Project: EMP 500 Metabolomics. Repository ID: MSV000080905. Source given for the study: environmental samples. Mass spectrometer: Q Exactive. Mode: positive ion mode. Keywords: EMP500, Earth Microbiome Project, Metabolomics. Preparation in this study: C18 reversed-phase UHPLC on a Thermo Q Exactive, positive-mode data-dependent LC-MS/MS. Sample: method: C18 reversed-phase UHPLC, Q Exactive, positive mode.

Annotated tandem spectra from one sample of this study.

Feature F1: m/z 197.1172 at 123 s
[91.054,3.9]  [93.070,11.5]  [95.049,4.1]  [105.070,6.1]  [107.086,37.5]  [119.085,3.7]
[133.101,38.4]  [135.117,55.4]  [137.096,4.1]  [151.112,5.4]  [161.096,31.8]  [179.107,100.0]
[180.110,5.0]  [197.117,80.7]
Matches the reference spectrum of Loliolide. Formula C11H16O3, ion [M+H]+, structure CC1(C)CC(O)CC2(C)OC(=O)C=C12.
Fragment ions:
  m/z 91.054 C7H7+
  m/z 93.070 C7H9+
  m/z 95.049 C6H7O+
  m/z 105.070 C8H9+ (loss of C3H8O3)
  m/z 107.086 C8H11+ (loss of C3H6O3)
  m/z 119.085 C9H11+ (loss of C2H6O3)
  m/z 133.101 C10H13+ (loss of CH2O2 + H2O)
  m/z 135.117 C10H15+ (loss of CH2O3)
  m/z 137.096 C9H13O+ (loss of C2H4O2)
  m/z 151.112 C10H15O+ (loss of CH2O2)
  m/z 161.096 C11H13O+ (loss of 2 H2O)
  m/z 179.107 C11H15O2+ (loss of H2O)
  m/z 197.117 C11H17O3+ (precursor)

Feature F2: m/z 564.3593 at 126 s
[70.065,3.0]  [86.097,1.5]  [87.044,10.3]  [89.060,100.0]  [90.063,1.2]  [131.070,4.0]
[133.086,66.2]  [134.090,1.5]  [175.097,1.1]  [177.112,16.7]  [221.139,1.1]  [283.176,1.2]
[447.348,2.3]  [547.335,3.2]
Putatively dodecaethylene glycol (C24H50O13, [M+NH4]+): C(COCCOCCOCCOCCOCCOCCOCCOCCOCCO)OCCOCCO. Belongs to Organic oxygen compounds / Organooxygen compounds.
Fragment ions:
  m/z 87.044 C4H7O2+
  m/z 89.060 C4H9O2+ (*CCOCCO)
  m/z 131.070 C6H11O3+
  m/z 133.086 C6H13O3+ (*CCOCCOCCO)
  m/z 175.097 C8H15O4+
  m/z 177.112 C8H17O4+ (*CCOCCOCCOCCO)
  m/z 221.139 C10H21O5+ (*CCOCCOCCOCCOCCO)
  m/z 547.335 C24H51O13+ (loss of NH3)

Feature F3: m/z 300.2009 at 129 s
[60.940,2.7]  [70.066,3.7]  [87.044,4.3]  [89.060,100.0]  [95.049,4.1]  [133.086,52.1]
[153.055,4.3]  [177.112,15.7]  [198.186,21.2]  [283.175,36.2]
C12H26O7, seen as [M+NH4]+; assigned to Hexaethylene glycol, OCCOCCOCCOCCOCCOCCO. Likely class: Organooxygen compounds. Confidence 0.92.
Ranked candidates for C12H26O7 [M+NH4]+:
  0.92 Hexaethylene glycol, OCCOCCOCCOCCOCCOCCO
  0.08 none of these
Fragment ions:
  m/z 87.044 C4H7O2+
  m/z 89.060 C4H9O2+ (*CCOCCO)
  m/z 95.049 C6H7O+
  m/z 133.086 C6H13O3+ (*CCOCCOCCO)
  m/z 153.055 C8H9O3+
  m/z 283.175 C12H27O7+ (loss of NH3)

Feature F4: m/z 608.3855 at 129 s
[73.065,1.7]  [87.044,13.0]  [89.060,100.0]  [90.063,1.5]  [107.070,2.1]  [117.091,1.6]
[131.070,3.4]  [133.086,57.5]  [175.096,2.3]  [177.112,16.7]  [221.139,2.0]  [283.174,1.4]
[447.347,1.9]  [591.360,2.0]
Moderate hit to HO-PEG13-OH, OCCOCCOCCOCCOCCOCCOCCOCCOCCOCCOCCOCCOCCO; C26H54O14 as [M+NH4]+. The formula is firmer than the structure.
Fragment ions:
  m/z 73.065 C4H9O+
  m/z 87.044 C4H7O2+
  m/z 89.060 C4H9O2+
  m/z 117.091 C6H13O2+
  m/z 133.086 C6H13O3+
  m/z 177.112 C8H17O4+
  m/z 221.139 C10H21O5+

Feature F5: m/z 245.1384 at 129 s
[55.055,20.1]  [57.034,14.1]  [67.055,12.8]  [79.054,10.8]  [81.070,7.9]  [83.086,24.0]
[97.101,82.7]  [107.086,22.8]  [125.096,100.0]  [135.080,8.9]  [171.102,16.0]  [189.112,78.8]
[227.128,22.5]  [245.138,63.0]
Composition C12H21O5+; not identified further. Confidence 1.00.
Fragment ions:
  m/z 55.055 C4H7+
  m/z 57.034 C3H5O+
  m/z 67.055 C5H7+
  m/z 79.054 C6H7+
  m/z 81.070 C6H9+
  m/z 83.086 C6H11+
  m/z 97.101 C7H13+
  m/z 107.086 C8H11+
  m/z 125.096 C8H13O+
  m/z 135.080 C9H11O+
  m/z 171.102 C9H15O3+ (loss of C3H6O2)
  m/z 189.112 C9H17O4+ (loss of C3H4O)
  m/z 227.128 C12H19O4+ (loss of H2O)
  m/z 245.138 C12H21O5+ (precursor)

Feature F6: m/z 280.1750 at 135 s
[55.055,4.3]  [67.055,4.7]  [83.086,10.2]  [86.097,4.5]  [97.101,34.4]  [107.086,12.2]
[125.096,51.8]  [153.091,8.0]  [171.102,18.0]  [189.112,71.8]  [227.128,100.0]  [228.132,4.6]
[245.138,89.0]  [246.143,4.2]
Likely formula C12H22O6 ([M+NH4]+, ion C12H26NO6+). Confidence 0.99.
Fragment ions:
  m/z 55.055 C4H7+
  m/z 67.055 C5H7+
  m/z 83.086 C6H11+
  m/z 97.101 C7H13+
  m/z 107.086 C8H11+
  m/z 125.096 C8H13O+
  m/z 153.091 C9H13O2+
  m/z 171.102 C9H15O3+
  m/z 189.112 C9H17O4+ (loss of C3H9NO2)
  m/z 227.128 C12H19O4+ (loss of 2 H2O + NH3)
  m/z 245.138 C12H21O5+ (loss of H2O + NH3)

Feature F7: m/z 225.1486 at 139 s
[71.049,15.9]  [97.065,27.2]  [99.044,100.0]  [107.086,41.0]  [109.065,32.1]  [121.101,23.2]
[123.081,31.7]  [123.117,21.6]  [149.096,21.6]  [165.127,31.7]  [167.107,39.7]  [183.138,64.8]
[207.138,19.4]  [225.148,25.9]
Composition C13H21O3+; not identified further. Confidence 1.00.
Fragment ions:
  m/z 71.049 C4H7O+
  m/z 97.065 C6H9O+
  m/z 99.044 C5H7O2+
  m/z 107.086 C8H11+
  m/z 109.065 C7H9O+
  m/z 121.101 C9H13+
  m/z 123.081 C8H11O+
  m/z 123.117 C9H15+
  m/z 149.096 C10H13O+ (loss of C3H8O2)
  m/z 165.127 C11H17O+ (loss of C2H4O2)
  m/z 167.107 C10H15O2+ (loss of C3H6O)
  m/z 183.138 C11H19O2+ (loss of C2H2O)
  m/z 207.138 C13H19O2+ (loss of H2O)
  m/z 225.148 C13H21O3+ (precursor)

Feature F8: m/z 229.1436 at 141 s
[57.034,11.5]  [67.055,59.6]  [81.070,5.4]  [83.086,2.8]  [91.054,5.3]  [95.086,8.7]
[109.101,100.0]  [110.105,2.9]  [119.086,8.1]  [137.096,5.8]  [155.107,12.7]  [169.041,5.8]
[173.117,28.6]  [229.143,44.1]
Likely formula C12H20O4 ([M+H]+, ion C12H21O4+). Confidence 0.96.
Fragment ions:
  m/z 57.034 C3H5O+
  m/z 67.055 C5H7+
  m/z 81.070 C6H9+
  m/z 91.054 C7H7+
  m/z 95.086 C7H11+
  m/z 109.101 C8H13+
  m/z 119.086 C9H11+
  m/z 137.096 C9H13O+ (loss of C3H8O3)
  m/z 155.107 C9H15O2+ (loss of C3H6O2)
  m/z 173.117 C9H17O3+ (loss of C3H4O)
  m/z 229.143 C12H21O4+ (precursor)

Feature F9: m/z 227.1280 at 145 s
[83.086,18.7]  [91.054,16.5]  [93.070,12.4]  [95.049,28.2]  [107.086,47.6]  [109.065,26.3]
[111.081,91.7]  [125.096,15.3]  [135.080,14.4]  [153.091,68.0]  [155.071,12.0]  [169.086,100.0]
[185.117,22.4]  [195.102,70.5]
Composition C12H19O4+; not identified further. Likely class: Keto acids and derivatives. Confidence 1.00.
Fragment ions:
  m/z 83.086 C6H11+
  m/z 91.054 C7H7+
  m/z 93.070 C7H9+
  m/z 95.049 C6H7O+
  m/z 107.086 C8H11+
  m/z 109.065 C7H9O+
  m/z 111.081 C7H11O+
  m/z 125.096 C8H13O+
  m/z 135.080 C9H11O+ (loss of C3H8O3)
  m/z 153.091 C9H13O2+ (loss of C3H6O2)
  m/z 155.071 C8H11O3+ (loss of C4H8O)
  m/z 169.086 C9H13O3+ (loss of C3H6O)
  m/z 185.117 C10H17O3+ (loss of C2H2O)
  m/z 195.102 C11H15O3+ (loss of CH4O)

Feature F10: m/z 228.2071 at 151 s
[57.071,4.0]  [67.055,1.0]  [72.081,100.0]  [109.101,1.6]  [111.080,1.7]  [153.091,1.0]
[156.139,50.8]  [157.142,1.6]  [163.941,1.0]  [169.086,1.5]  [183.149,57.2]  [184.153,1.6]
Composition C12H26N3O+; not identified further. Confidence 0.92.
Fragment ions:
  m/z 72.081 C4H10N+
  m/z 156.139 C9H18NO+ (loss of C3H8N2)
  m/z 183.149 C10H19N2O+ (loss of C2H7N)

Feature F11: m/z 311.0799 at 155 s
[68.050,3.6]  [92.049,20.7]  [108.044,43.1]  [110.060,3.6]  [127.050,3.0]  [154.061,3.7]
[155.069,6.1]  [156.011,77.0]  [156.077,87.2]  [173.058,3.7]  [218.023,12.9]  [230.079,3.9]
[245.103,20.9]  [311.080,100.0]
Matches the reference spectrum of Sulfadimethoxine. Formula C12H14N4O4S, ion [M+H]+, structure COc1cc(NS(=O)(=O)c2ccc(N)cc2)nc(OC)n1. Ambiguous: Sulfadoxine (COc1ncnc(NS(=O)(=O)c2ccc(N)cc2)c1OC) fits too. (Benzene and substituted derivatives).
Fragment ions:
  m/z 92.049 C6H6N+
  m/z 108.044 C6H6NO+
  m/z 110.060 C6H8NO+
  m/z 127.050 C5H7N2O2+
  m/z 154.061 C6H8N3O2+
  m/z 156.011 C6H6NO2S+
  m/z 156.077 C6H10N3O2+
  m/z 218.023 C6H8N3O4S+ (loss of C6H7N)
  m/z 245.103 C12H13N4O2+ (loss of H2O2S)
  m/z 311.080 C12H15N4O4S+ (precursor)

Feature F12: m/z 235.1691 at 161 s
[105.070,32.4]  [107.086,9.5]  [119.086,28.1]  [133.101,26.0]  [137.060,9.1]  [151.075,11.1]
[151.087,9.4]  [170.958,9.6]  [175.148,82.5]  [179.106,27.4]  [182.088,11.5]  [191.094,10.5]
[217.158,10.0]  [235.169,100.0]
Composition C15H23O2+; not identified further. Confidence 1.00.
Fragment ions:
  m/z 105.070 C8H9+
  m/z 107.086 C8H11+
  m/z 119.086 C9H11+
  m/z 133.101 C10H13+
  m/z 137.060 C8H9O2+ (loss of C7H14)
  m/z 151.075 C9H11O2+ (loss of C6H12)
  m/z 175.148 C13H19+ (loss of C2H4O2)
  m/z 179.106 C11H15O2+ (loss of C4H8)
  m/z 217.158 C15H21O+ (loss of H2O)
  m/z 235.169 C15H23O2+ (precursor)

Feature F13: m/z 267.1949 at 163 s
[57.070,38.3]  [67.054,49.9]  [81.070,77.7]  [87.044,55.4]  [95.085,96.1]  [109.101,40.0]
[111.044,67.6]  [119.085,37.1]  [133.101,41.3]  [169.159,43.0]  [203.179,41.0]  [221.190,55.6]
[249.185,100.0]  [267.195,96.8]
Composition C16H27O3+; not identified further. Confidence 0.99.
Fragment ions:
  m/z 57.070 C4H9+
  m/z 67.054 C5H7+
  m/z 81.070 C6H9+
  m/z 87.044 C4H7O2+
  m/z 95.085 C7H11+
  m/z 109.101 C8H13+
  m/z 111.044 C6H7O2+
  m/z 119.085 C9H11+
  m/z 133.101 C10H13+
  m/z 169.159 C11H21O+ (loss of C5H6O2)
  m/z 203.179 C15H23+ (loss of CH2O2 + H2O)
  m/z 221.190 C15H25O+ (loss of CH2O2)
  m/z 249.185 C16H25O2+ (loss of H2O)
  m/z 267.195 C16H27O3+ (precursor)

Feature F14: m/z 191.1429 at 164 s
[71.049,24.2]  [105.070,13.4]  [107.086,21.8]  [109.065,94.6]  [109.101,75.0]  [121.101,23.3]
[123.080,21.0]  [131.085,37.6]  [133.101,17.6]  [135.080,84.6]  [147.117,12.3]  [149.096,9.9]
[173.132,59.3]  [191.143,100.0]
Composition C13H19O+; not identified further. Confidence 1.00.
Ranked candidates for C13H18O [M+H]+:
  0.23 4-(2,6,6-trimethylcyclohex-2-en-1-ylidene)but-3-en-2-one, CC(=O)C=C=C1C(C)=CCCC1(C)C
  0.08 4-(6,6-dimethyl-2-bicyclo[3.1.1]hept-2-enyl)but-3-en-2-one, CC(=O)C=CC1=CCC2CC1C2(C)C
  0.69 none of these
Fragment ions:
  m/z 71.049 C4H7O+
  m/z 105.070 C8H9+ (loss of C5H10O)
  m/z 107.086 C8H11+ (loss of C5H8O)
  m/z 109.065 C7H9O+ (loss of C6H10)
  m/z 109.101 C8H13+ (loss of C5H6O)
  m/z 121.101 C9H13+ (loss of C4H6O)
  m/z 123.080 C8H11O+ (loss of C5H8)
  m/z 131.085 C10H11+ (loss of C3H8O)
  m/z 133.101 C10H13+ (loss of C3H6O)
  m/z 135.080 C9H11O+ (loss of C4H8)
  m/z 147.117 C11H15+ (loss of C2H4O)
  m/z 149.096 C10H13O+ (loss of C3H6)
  m/z 173.132 C13H17+ (loss of H2O)
  m/z 191.143 C13H19O+ (precursor)

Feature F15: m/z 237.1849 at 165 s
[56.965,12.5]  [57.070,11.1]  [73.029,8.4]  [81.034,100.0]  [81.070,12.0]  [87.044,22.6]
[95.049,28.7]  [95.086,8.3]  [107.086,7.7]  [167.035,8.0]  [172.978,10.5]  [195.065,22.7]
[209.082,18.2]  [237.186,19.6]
Composition C15H25O2+; not identified further. Confidence 0.99.
Fragment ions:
  m/z 57.070 C4H9+
  m/z 73.029 C3H5O2+
  m/z 81.034 C5H5O+
  m/z 81.070 C6H9+
  m/z 87.044 C4H7O2+
  m/z 95.049 C6H7O+
  m/z 95.086 C7H11+
  m/z 107.086 C8H11+
  m/z 237.186 C15H25O2+ (precursor)

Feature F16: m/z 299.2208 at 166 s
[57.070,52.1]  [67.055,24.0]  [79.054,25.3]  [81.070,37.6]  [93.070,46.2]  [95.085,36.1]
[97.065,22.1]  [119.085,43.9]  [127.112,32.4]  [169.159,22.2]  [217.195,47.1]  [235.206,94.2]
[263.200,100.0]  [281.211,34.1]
Composition C17H31O4+; not identified further. Confidence 1.00.
Fragment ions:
  m/z 57.070 C4H9+
  m/z 67.055 C5H7+
  m/z 79.054 C6H7+
  m/z 81.070 C6H9+
  m/z 93.070 C7H9+
  m/z 95.085 C7H11+
  m/z 97.065 C6H9O+
  m/z 119.085 C9H11+
  m/z 127.112 C8H15O+
  m/z 169.159 C11H21O+
  m/z 217.195 C16H25+ (loss of CH6O4)
  m/z 235.206 C16H27O+ (loss of CH2O2 + H2O)
  m/z 263.200 C17H27O2+ (loss of 2 H2O)
  m/z 281.211 C17H29O3+ (loss of H2O)

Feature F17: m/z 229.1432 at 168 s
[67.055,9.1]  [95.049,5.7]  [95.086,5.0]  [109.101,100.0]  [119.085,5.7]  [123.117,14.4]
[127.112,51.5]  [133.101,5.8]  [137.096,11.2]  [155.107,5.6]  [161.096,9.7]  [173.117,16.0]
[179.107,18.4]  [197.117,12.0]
Likely formula C12H20O4 ([M+H]+, ion C12H21O4+). Likely class: Keto acids and derivatives. Confidence 0.99.
Fragment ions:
  m/z 67.055 C5H7+
  m/z 95.049 C6H7O+
  m/z 95.086 C7H11+
  m/z 109.101 C8H13+
  m/z 119.085 C9H11+
  m/z 123.117 C9H15+
  m/z 127.112 C8H15O+
  m/z 133.101 C10H13+ (loss of C2H8O4)
  m/z 137.096 C9H13O+ (loss of C3H8O3)
  m/z 155.107 C9H15O2+ (loss of C3H6O2)
  m/z 161.096 C11H13O+ (loss of CH8O3)
  m/z 173.117 C9H17O3+ (loss of C3H4O)
  m/z 179.107 C11H15O2+ (loss of CH6O2)
  m/z 197.117 C11H17O3+ (loss of CH4O)

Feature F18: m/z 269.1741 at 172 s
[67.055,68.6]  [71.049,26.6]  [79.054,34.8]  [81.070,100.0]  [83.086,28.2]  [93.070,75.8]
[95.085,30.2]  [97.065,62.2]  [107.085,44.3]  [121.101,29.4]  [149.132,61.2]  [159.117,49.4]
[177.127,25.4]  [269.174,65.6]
Composition C15H25O4+; not identified further. Confidence 1.00.
Fragment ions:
  m/z 67.055 C5H7+
  m/z 71.049 C4H7O+
  m/z 79.054 C6H7+
  m/z 81.070 C6H9+
  m/z 83.086 C6H11+
  m/z 93.070 C7H9+
  m/z 95.085 C7H11+
  m/z 97.065 C6H9O+
  m/z 107.085 C8H11+
  m/z 121.101 C9H13+
  m/z 149.132 C11H17+
  m/z 159.117 C12H15+
  m/z 177.127 C12H17O+ (loss of C3H8O3)
  m/z 269.174 C15H25O4+ (precursor)

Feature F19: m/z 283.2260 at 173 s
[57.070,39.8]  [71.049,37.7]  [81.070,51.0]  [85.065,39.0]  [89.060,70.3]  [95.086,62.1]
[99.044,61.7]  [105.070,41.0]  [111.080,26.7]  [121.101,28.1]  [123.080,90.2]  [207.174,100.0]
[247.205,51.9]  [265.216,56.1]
Likely formula C17H30O3 ([M+H]+, ion C17H31O3+). Confidence 0.84.
Ranked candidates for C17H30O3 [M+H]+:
  0.08 heptadecane-2,6,10-trione, CCCCCCCC(=O)CCCC(=O)CCCC(C)=O
  0.07 heptadecane-2,5,8-trione, CCCCCCCCCC(=O)CCC(=O)CCC(C)=O
  0.85 none of these
Fragment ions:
  m/z 57.070 C4H9+
  m/z 71.049 C4H7O+
  m/z 81.070 C6H9+
  m/z 85.065 C5H9O+
  m/z 95.086 C7H11+
  m/z 99.044 C5H7O2+
  m/z 105.070 C8H9+
  m/z 111.080 C7H11O+
  m/z 121.101 C9H13+
  m/z 123.080 C8H11O+
  m/z 207.174 C14H23O+ (loss of C3H8O2)
  m/z 247.205 C17H27O+ (loss of 2 H2O)
  m/z 265.216 C17H29O2+ (loss of H2O)

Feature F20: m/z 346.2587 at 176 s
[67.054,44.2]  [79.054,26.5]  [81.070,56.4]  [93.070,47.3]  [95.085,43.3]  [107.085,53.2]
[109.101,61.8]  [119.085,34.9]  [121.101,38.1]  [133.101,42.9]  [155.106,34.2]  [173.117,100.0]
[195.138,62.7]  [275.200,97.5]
Likely formula C18H32O5 ([M+NH4]+, ion C18H36NO5+). Likely class: Fatty Acyls. Confidence 0.98.
Fragment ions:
  m/z 67.054 C5H7+
  m/z 79.054 C6H7+
  m/z 81.070 C6H9+
  m/z 93.070 C7H9+
  m/z 95.085 C7H11+
  m/z 107.085 C8H11+
  m/z 109.101 C8H13+
  m/z 119.085 C9H11+
  m/z 121.101 C9H13+
  m/z 133.101 C10H13+
  m/z 155.106 C9H15O2+
  m/z 173.117 C9H17O3+
  m/z 275.200 C18H27O2+ (loss of H9NO3)

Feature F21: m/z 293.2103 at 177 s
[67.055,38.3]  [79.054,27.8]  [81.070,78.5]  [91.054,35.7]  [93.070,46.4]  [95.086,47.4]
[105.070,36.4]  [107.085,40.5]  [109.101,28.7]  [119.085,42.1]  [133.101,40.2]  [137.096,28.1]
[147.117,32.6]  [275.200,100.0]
Composition C18H29O3+; not identified further. Confidence 0.99.
Fragment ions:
  m/z 67.055 C5H7+
  m/z 79.054 C6H7+
  m/z 81.070 C6H9+
  m/z 91.054 C7H7+
  m/z 93.070 C7H9+
  m/z 95.086 C7H11+
  m/z 105.070 C8H9+
  m/z 107.085 C8H11+
  m/z 109.101 C8H13+
  m/z 119.085 C9H11+
  m/z 133.101 C10H13+
  m/z 137.096 C9H13O+
  m/z 147.117 C11H15+
  m/z 275.200 C18H27O2+ (loss of H2O)

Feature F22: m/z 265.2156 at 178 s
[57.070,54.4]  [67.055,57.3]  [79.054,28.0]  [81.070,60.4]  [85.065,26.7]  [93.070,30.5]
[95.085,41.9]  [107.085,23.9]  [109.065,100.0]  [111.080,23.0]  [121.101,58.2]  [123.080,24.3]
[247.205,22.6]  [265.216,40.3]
Composition C17H29O2+; not identified further. Confidence 1.00.
Fragment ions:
  m/z 57.070 C4H9+
  m/z 67.055 C5H7+
  m/z 79.054 C6H7+
  m/z 81.070 C6H9+
  m/z 85.065 C5H9O+
  m/z 93.070 C7H9+
  m/z 95.085 C7H11+
  m/z 107.085 C8H11+
  m/z 109.065 C7H9O+
  m/z 111.080 C7H11O+
  m/z 121.101 C9H13+
  m/z 123.080 C8H11O+
  m/z 247.205 C17H27O+ (loss of H2O)
  m/z 265.216 C17H29O2+ (precursor)

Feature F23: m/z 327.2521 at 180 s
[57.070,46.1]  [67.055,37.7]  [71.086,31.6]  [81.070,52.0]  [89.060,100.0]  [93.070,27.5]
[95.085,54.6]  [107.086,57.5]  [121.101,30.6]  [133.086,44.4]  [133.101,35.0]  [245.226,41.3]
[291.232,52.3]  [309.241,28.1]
Likely formula C19H34O4 ([M+H]+, ion C19H35O4+). Confidence 0.76.
Fragment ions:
  m/z 57.070 C4H9+
  m/z 67.055 C5H7+
  m/z 71.086 C5H11+
  m/z 81.070 C6H9+
  m/z 93.070 C7H9+
  m/z 95.085 C7H11+
  m/z 107.086 C8H11+
  m/z 121.101 C9H13+
  m/z 133.101 C10H13+
  m/z 245.226 C18H29+ (loss of CH6O4)
  m/z 291.232 C19H31O2+ (loss of 2 H2O)
  m/z 309.241 C19H33O3+ (loss of H2O)

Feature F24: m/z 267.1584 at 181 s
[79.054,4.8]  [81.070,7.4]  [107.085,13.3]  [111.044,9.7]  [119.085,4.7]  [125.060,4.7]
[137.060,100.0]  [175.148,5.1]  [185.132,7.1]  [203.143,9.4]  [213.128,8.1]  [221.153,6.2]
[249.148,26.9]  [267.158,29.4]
Composition C15H23O4+; not identified further. Confidence 1.00.
Fragment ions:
  m/z 79.054 C6H7+
  m/z 81.070 C6H9+
  m/z 107.085 C8H11+
  m/z 111.044 C6H7O2+
  m/z 119.085 C9H11+
  m/z 125.060 C7H9O2+
  m/z 137.060 C8H9O2+
  m/z 175.148 C13H19+ (loss of C2H4O4)
  m/z 185.132 C14H17+ (loss of CH6O4)
  m/z 203.143 C14H19O+ (loss of CH2O2 + H2O)
  m/z 213.128 C15H17O+ (loss of 3 H2O)
  m/z 221.153 C14H21O2+ (loss of CH2O2)
  m/z 249.148 C15H21O3+ (loss of H2O)
  m/z 267.158 C15H23O4+ (precursor)

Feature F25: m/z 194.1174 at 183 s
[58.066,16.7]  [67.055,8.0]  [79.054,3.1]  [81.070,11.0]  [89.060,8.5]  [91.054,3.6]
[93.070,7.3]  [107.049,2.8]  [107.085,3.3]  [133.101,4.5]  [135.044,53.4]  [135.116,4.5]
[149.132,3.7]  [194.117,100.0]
Composition C11H16NO2+; not identified further. Confidence 1.00.
Ranked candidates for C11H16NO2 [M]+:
  0.15 (4-carboxyphenyl)methyl-trimethylazanium, C[N+](C)(C)Cc1ccc(C(=O)O)cc1
  0.85 none of these
Fragment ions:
  m/z 58.066 C3H8N+
  m/z 67.055 C5H7+
  m/z 79.054 C6H7+
  m/z 81.070 C6H9+
  m/z 91.054 C7H7+
  m/z 93.070 C7H9+
  m/z 107.049 C7H7O+ (loss of C4H9NO)
  m/z 107.085 C8H11+ (loss of C3H5NO2)
  m/z 133.101 C10H13+ (loss of CH3NO2)
  m/z 135.044 C8H7O2+ (loss of C3H9N)
  m/z 135.116 C10H15+ (loss of CHNO2)
  m/z 194.117 C11H16NO2+ (precursor)

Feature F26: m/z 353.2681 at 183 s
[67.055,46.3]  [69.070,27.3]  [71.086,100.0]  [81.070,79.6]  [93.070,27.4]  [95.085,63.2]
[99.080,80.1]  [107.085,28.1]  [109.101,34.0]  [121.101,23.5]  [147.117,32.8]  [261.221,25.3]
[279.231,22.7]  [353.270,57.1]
Composition C21H37O4+; not identified further. Confidence 1.00.
Fragment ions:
  m/z 67.055 C5H7+
  m/z 69.070 C5H9+
  m/z 71.086 C5H11+
  m/z 81.070 C6H9+
  m/z 93.070 C7H9+
  m/z 95.085 C7H11+
  m/z 99.080 C6H11O+
  m/z 107.085 C8H11+
  m/z 109.101 C8H13+
  m/z 121.101 C9H13+
  m/z 147.117 C11H15+
  m/z 261.221 C18H29O+ (loss of C3H8O3)
  m/z 279.231 C18H31O2+ (loss of C3H6O2)
  m/z 353.270 C21H37O4+ (precursor)

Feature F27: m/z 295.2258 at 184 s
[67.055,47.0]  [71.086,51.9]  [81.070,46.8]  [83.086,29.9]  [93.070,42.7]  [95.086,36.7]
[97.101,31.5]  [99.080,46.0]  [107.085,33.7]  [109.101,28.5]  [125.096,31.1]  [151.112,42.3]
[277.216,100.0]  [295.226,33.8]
Composition C18H31O3+; not identified further. Confidence 1.00.
Fragment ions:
  m/z 67.055 C5H7+
  m/z 71.086 C5H11+
  m/z 81.070 C6H9+
  m/z 83.086 C6H11+
  m/z 93.070 C7H9+
  m/z 95.086 C7H11+
  m/z 97.101 C7H13+
  m/z 99.080 C6H11O+
  m/z 107.085 C8H11+
  m/z 109.101 C8H13+
  m/z 125.096 C8H13O+
  m/z 151.112 C10H15O+
  m/z 277.216 C18H29O2+ (loss of H2O)
  m/z 295.226 C18H31O3+ (precursor)

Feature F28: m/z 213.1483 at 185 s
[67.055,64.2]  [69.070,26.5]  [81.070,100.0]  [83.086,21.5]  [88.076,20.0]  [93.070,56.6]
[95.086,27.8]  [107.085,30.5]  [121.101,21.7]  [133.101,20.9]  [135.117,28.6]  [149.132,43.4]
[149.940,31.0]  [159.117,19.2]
Composition C12H21O3+; not identified further. Confidence 1.00.
Fragment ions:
  m/z 67.055 C5H7+
  m/z 69.070 C5H9+
  m/z 81.070 C6H9+
  m/z 83.086 C6H11+
  m/z 93.070 C7H9+
  m/z 95.086 C7H11+
  m/z 107.085 C8H11+
  m/z 121.101 C9H13+ (loss of C3H8O3)
  m/z 133.101 C10H13+ (loss of C2H8O3)
  m/z 135.117 C10H15+ (loss of C2H6O3)
  m/z 149.132 C11H17+ (loss of CH2O2 + H2O)
  m/z 159.117 C12H15+ (loss of 3 H2O)

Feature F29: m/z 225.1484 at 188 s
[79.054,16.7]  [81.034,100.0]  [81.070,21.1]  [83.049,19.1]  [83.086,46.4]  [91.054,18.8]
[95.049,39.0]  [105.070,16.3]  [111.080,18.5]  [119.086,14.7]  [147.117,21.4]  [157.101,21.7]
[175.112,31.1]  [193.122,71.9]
Likely formula C13H20O3 ([M+H]+, ion C13H21O3+). Confidence 0.99.
Ranked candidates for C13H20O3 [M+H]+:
  0.18 methyl 8-(furan-2-yl)octanoate, COC(=O)CCCCCCCc1ccco1
  0.82 none of these
Fragment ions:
  m/z 79.054 C6H7+
  m/z 81.034 C5H5O+
  m/z 81.070 C6H9+
  m/z 83.049 C5H7O+
  m/z 83.086 C6H11+
  m/z 91.054 C7H7+
  m/z 95.049 C6H7O+
  m/z 105.070 C8H9+
  m/z 111.080 C7H11O+
  m/z 119.086 C9H11+
  m/z 147.117 C11H15+ (loss of C2H6O3)
  m/z 157.101 C12H13+ (loss of CH8O3)
  m/z 175.112 C12H15O+ (loss of CH6O2)
  m/z 193.122 C12H17O2+ (loss of CH4O)

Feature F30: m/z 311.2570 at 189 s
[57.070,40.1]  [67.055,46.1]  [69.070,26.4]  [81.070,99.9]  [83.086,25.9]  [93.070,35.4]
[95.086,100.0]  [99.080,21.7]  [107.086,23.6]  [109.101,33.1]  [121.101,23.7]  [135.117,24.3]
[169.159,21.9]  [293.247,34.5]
Composition C19H35O3+; not identified further. Confidence 1.00.
Fragment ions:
  m/z 57.070 C4H9+
  m/z 67.055 C5H7+
  m/z 69.070 C5H9+
  m/z 81.070 C6H9+
  m/z 83.086 C6H11+
  m/z 93.070 C7H9+
  m/z 95.086 C7H11+
  m/z 99.080 C6H11O+
  m/z 107.086 C8H11+
  m/z 109.101 C8H13+
  m/z 121.101 C9H13+
  m/z 135.117 C10H15+
  m/z 169.159 C11H21O+
  m/z 293.247 C19H33O2+ (loss of H2O)

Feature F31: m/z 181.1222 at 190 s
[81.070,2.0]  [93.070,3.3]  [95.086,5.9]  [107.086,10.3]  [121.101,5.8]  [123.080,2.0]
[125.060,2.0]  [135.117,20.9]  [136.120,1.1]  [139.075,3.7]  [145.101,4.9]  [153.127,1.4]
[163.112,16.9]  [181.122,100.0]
Putatively Dihydroactinidiolide (C11H16O2, [M+H]+): CC1(C)CCCC2(C)OC(=O)C=C12 A positional isomer or stereoisomer could give the same spectrum.
Fragment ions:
  m/z 81.070 C6H9+
  m/z 93.070 C7H9+ (loss of C4H8O2)
  m/z 95.086 C7H11+ (loss of C4H6O2)
  m/z 107.086 C8H11+ (loss of C3H6O2)
  m/z 121.101 C9H13+ (loss of C2H4O2)
  m/z 123.080 C8H11O+ (loss of C3H6O)
  m/z 125.060 C7H9O2+ (loss of C4H8)
  m/z 135.117 C10H15+ (loss of CH2O2)
  m/z 139.075 C8H11O2+ (loss of C3H6)
  m/z 145.101 C11H13+ (loss of 2 H2O)
  m/z 153.127 C10H17O+ (loss of CO)
  m/z 163.112 C11H15O+ (loss of H2O)
  m/z 181.122 C11H17O2+ (precursor)

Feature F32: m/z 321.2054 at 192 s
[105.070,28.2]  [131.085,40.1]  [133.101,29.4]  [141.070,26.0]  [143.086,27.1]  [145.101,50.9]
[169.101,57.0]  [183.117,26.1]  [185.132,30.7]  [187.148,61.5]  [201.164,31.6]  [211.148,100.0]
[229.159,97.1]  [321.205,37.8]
Likely formula C19H28O4 ([M+H]+, ion C19H29O4+). Confidence 0.78.
Fragment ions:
  m/z 105.070 C8H9+
  m/z 131.085 C10H11+
  m/z 133.101 C10H13+
  m/z 141.070 C11H9+
  m/z 143.086 C11H11+
  m/z 145.101 C11H13+
  m/z 169.101 C13H13+
  m/z 185.132 C14H17+
  m/z 187.148 C14H19+
  m/z 201.164 C15H21+
  m/z 211.148 C16H19+
  m/z 229.159 C16H21O+ (loss of C3H8O3)
  m/z 321.205 C19H29O4+ (precursor)

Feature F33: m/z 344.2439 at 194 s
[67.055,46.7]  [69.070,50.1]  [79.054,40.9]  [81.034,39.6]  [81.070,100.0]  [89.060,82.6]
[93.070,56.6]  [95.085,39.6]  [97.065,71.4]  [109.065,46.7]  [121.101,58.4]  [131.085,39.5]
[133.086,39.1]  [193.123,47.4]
Composition C18H34NO5+; not identified further. Confidence 1.00.
Fragment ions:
  m/z 67.055 C5H7+
  m/z 69.070 C5H9+
  m/z 79.054 C6H7+
  m/z 81.034 C5H5O+
  m/z 81.070 C6H9+
  m/z 93.070 C7H9+
  m/z 95.085 C7H11+
  m/z 97.065 C6H9O+
  m/z 109.065 C7H9O+
  m/z 121.101 C9H13+
  m/z 131.085 C10H11+
